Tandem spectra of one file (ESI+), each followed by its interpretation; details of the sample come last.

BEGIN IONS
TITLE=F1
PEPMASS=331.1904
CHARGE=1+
331.189 100 C20H27O4+ (precursor)
313.216 18
313.180 44 C20H25O3+ loss of H2O
285.185 33 C19H25O2+ loss of CH2O2
271.169 22 C18H23O2+ loss of C2H4O2
267.174 16 C19H23O+ loss of CH2O2 + H2O
189.112 31 C9H17O4+
159.117 15 C12H15+
145.101 15 C11H13+
135.080 15 C9H11O+
133.101 17 C10H13+
125.096 15 C8H13O+
121.101 17 C9H13+
119.086 17 C9H11+
111.080 22 C7H11O+
109.101 20 C8H13+
107.086 20 C8H11+
105.070 15 C8H9+
95.086 23 C7H11+
93.070 17 C7H9+
83.086 34 C6H11+
81.070 21 C6H9+
END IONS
The ion is C20H27O4+. Confidence 0.99. RT = 9.6 min

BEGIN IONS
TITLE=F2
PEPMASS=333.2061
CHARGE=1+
333.206 38 C20H29O4+ (precursor)
315.195 40 C20H27O3+ loss of H2O
297.185 28 C20H25O2+ loss of 2 H2O
287.201 21 C19H27O2+ loss of CH2O2
269.190 28 C19H25O+ loss of CH2O2 + H2O
165.055 100 C9H9O3+
159.117 14 C12H15+
149.096 21 C10H13O+
145.101 19 C11H13+
135.081 20 C9H11O+
133.101 18 C10H13+
125.060 16 C7H9O2+
121.101 15 C9H13+
119.086 19 C9H11+
109.101 17 C8H13+
107.086 20 C8H11+
105.070 18 C8H9+
95.086 23 C7H11+
95.049 33 C6H7O+
93.070 22 C7H9+
81.070 19 C6H9+
81.034 44 C5H5O+
END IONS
Ion C20H29O4+, likely [M+H]+ of C20H28O4; structure open. Confidence 0.74. RT = 9.8 min

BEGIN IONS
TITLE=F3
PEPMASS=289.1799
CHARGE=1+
289.180 100 C18H25O3+ (precursor)
271.170 44 C18H23O2+ loss of H2O
271.134 12
243.175 29 C17H23O+ loss of CH2O2
229.159 21 C16H21O+ loss of C2H4O2
189.128 16 C13H17O+
187.148 14 C14H19+
187.112 14 C13H15O+
173.133 17 C13H17+
173.096 14 C12H13O+
171.117 15 C13H15+
159.117 17 C12H15+
157.101 13 C12H13+
147.117 13 C11H15+
145.101 19 C11H13+
133.101 16 C10H13+
121.101 17 C9H13+
119.086 16 C9H11+
109.101 18 C8H13+
107.085 15 C8H11+
95.086 20 C7H11+
81.070 15 C6H9+
END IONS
The ion is C18H25O3+. Confidence 0.99. RT = 9.8 min

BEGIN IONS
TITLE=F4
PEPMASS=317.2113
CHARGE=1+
317.211 100 C20H29O3+ (precursor)
299.201 55 C20H27O2+ loss of H2O
299.165 32
271.205 22 C19H27O+ loss of CH2O2
271.169 25 C18H23O2+ loss of C2H6O
216.114 33 C14H16O2+•
215.110 21
175.112 21 C12H15O+
171.117 18 C13H15+
170.108 35
169.104 30
157.102 18 C12H13+
145.101 24 C11H13+
133.101 23 C10H13+
121.101 23 C9H13+
119.086 23 C9H11+
109.101 28 C8H13+
107.086 27 C8H11+
105.070 19 C8H9+
95.086 30 C7H11+
93.070 18 C7H9+
81.070 26 C6H9+
END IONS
The ion is C20H29O3+. Confidence 1.00. RT = 9.8 min

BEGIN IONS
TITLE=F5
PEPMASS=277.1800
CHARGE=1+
277.180 92 C17H25O3+ (precursor)
259.170 3
236.159 5
235.169 100 C15H23O2+ loss of C2H2O
219.138 3
179.107 12 C11H15O2+ loss of C6H10O
161.096 2
121.101 2
119.085 2
109.101 2
107.086 2
95.085 2
END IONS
The ion is C17H25O3+. Confidence 0.99. RT = 9.8 min

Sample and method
Source given for the study: environmental samples
Mass spectrometer: Q Exactive
Material: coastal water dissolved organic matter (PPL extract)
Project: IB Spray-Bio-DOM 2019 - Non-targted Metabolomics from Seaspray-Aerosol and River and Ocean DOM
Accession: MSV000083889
